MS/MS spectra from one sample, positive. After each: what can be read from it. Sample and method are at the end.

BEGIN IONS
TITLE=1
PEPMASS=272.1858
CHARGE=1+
60.0813 8 C3H10N+
83.0858 8 C6H11+ (loss of C8H15NO4)
85.0286 100 C4H5O2+ (loss of C10H21NO2)
86.0320 5
90.9768 4
111.0807 4
192.9113 4
213.1126 21 C11H17O4+ (loss of C3H9N)
272.1858 64 C14H26NO4+ precursor
END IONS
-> Fragments are those of a acylcarnitine. Mass fits CAR 7:1, C14H25NO4, as [M+H]+. The chain is known only by its carbons and double bonds. tR 156 s.

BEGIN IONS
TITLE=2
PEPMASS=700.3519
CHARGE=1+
70.0655 59 C4H8N+
86.0966 24 C5H12N+
91.8882 10
102.0551 7 C4H8NO2+
115.0505 10 C4H7N2O2+
201.1240 27 C9H17N2O3+
229.1184 11 C10H17N2O4+
229.1550 100 C11H21N2O3+
230.1584 11
343.1603 8 C13H27O10+
END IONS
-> Likely formula C30H49N7O12 ([M+H]+, ion C30H50N7O12+). Likely class: Polypeptides. tR 159 s.

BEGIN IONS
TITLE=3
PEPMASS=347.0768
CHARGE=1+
180.1025 12
193.0503 24 C10H9O4+ (loss of C7H6O4)
221.0448 35 C11H9O5+ (loss of C6H6O3)
235.0604 15 C12H11O5+ (loss of C5H4O3)
263.0550 45 C13H11O6+ (loss of C4H4O2)
301.0713 42 C16H13O6+ (loss of CH2O2)
305.0662 15 C15H13O7+ (loss of C2H2O)
329.0660 93 C17H13O7+ (loss of H2O)
330.0697 19
347.0767 100 C17H15O8+ precursor
END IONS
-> Composition C17H15O8+; not identified further. tR 174 s.

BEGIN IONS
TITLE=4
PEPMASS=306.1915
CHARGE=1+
121.0650 47 C8H9O+ (loss of C6H19NO5)
124.0763 26
139.0757 19 C8H11O2+ (loss of C6H17NO4)
147.1172 19 C11H15+ (loss of C3H13NO6)
164.0707 31 C9H10NO2+ (loss of C5H18O4)
182.0812 20
193.1232 25 C12H17O2+ (loss of C2H11NO4)
217.1226 100 C14H17O2+ (loss of H11NO4)
235.1331 71 C14H19O3+ (loss of H9NO3)
253.1436 51 C14H21O4+ (loss of 2 H2O + NH3)
END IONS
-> Composition C14H28NO6+; not identified further. tR 179 s.

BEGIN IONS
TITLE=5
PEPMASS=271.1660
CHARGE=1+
55.0547 12 C4H7+
83.0605 9 C4H7N2+ (loss of C9H16O4)
84.0445 34 C4H6NO+ (loss of C9H17NO3)
97.1014 15 C7H13+ (loss of C6H10N2O4)
101.0711 17 C4H9N2O+ (loss of C9H14O3)
125.0964 24 C8H13O+ (loss of C5H10N2O3)
129.0661 26 C5H9N2O2+ (loss of C8H14O2)
130.0503 100 C5H8NO3+ (loss of C8H15NO)
142.1232 6 C8H16NO+ (loss of C5H7NO3)
147.0767 35 C5H11N2O3+ (loss of C8H12O)
END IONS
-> Likely formula C13H22N2O4 ([M+H]+, ion C13H23N2O4+). Likely class: Carboxylic acids and derivatives. tR 180 s.

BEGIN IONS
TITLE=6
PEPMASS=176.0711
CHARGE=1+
130.0655 100 C9H8N+ (loss of CH2O2)
131.0688 10
176.0710 11 C10H10NO2+ precursor
END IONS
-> Likely formula C10H9NO2 ([M+H]+, ion C10H10NO2+). tR 183 s.
Candidates for C10H9NO2 [M+H]+, with the chance of each: Indole-3-acetic acid, O=C(O)Cc1c[nH]c2ccccc12 (32%) | not listed (68%)

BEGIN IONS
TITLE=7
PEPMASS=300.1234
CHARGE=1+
89.0598 4
121.0651 34 C8H9O+ (piece *CCc1ccc(O)cc1)
122.0685 3
145.0288 7 C9H5O2+ (loss of C8H13NO2)
163.0391 100 C9H7O3+ caffeoyl acylium
164.0426 9
180.1023 5
300.1232 14 C17H18NO4+ precursor
END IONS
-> Putatively n-trans-caffeoyltyramine (C17H17NO4, [M+H]+): O=C(C=Cc1ccc(O)c(O)c1)NCCc1ccc(O)cc1. (Cinnamic acids and derivatives). tR 184 s.

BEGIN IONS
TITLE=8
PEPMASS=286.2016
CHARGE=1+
60.0812 11 C3H10N+
85.0285 100 C4H5O2+
86.0319 4
97.1013 5 C7H13+ (loss of C8H15NO4)
227.1279 13 C12H19O4+ (loss of C3H9N)
286.2014 49 C15H28NO4+ precursor
END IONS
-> Composition C15H28NO4+; not identified further. Likely class: Fatty Acyls. tR 185 s.

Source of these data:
Organism: Homo sapiens
MS platform: Q Exactive
Preparation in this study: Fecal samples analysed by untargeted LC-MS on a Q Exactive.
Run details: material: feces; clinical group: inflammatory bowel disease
Title: IBD Stool Samples Metabolomics
Tags: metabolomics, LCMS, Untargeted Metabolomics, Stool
